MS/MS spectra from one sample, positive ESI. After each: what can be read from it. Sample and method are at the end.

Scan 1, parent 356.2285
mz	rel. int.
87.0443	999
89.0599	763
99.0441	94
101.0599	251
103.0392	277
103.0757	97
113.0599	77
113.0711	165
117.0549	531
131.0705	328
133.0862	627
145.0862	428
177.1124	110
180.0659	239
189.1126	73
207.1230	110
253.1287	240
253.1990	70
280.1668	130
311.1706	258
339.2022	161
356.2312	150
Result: Composition C15H34NO8+; not identified further. (p = 0.93). Retention time: 227 s.
Peak formulas, by exact mass: 87.0443 C4H7O2+; 89.0599 C4H9O2+; 99.0441 C5H7O2+; 101.0599 C5H9O2+; 103.0392 C4H7O3+; 103.0757 C5H11O2+; 113.0599 C6H9O2+; 117.0549 C5H9O3+; 131.0705 C6H11O3+; 145.0862 C7H13O3+; 177.1124 C8H17O4+; 180.0659 C9H10NO3+; 189.1126 C9H17O4+; 207.1230 C9H19O5+; 253.1287 C10H21O7+; 311.1706 C13H27O8+; 339.2022 C15H31O8+; 356.2312 C15H34NO8+ precursor

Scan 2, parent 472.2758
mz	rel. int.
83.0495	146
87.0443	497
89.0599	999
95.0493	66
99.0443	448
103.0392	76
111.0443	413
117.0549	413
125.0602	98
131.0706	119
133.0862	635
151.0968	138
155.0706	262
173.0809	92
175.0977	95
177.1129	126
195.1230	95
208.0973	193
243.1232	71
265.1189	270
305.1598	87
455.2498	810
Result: Composition C20H42NO11+; not identified further. (p = 0.97). Retention time: 229 s.
Peak formulas, by exact mass: 83.0495 C5H7O+; 87.0443 C4H7O2+; 89.0599 C4H9O2+; 95.0493 C6H7O+; 99.0443 C5H7O2+; 103.0392 C4H7O3+; 111.0443 C6H7O2+; 117.0549 C5H9O3+; 125.0602 C7H9O2+; 131.0706 C6H11O3+; 151.0968 C6H15O4+; 155.0706 C8H11O3+; 173.0809 C8H13O4+; 175.0977 C8H15O4+; 177.1129 C8H17O4+; 195.1230 C8H19O5+; 208.0973 C11H14NO3+; 243.1232 C12H19O5+; 455.2498 C20H39O11+

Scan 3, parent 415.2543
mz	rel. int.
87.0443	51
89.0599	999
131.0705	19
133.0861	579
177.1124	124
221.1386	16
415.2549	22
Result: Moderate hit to Nonaethylene glycol, OCCOCCOCCOCCOCCOCCOCCOCCOCCO; C18H38O10 as [M+H]+. The formula is firmer than the structure. (Organic oxygen compounds > Organooxygen compounds). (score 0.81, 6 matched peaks). Retention time: 231 s.
Peak formulas, by exact mass: 87.0443 C4H7O2+; 89.0599 C4H9O2+; 131.0705 C6H11O3+; 177.1124 C8H17O4+; 221.1386 C10H21O5+; 415.2549 C18H39O10+ precursor

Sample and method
Source given for the study: environmental samples
Instrument: Q Exactive
Material: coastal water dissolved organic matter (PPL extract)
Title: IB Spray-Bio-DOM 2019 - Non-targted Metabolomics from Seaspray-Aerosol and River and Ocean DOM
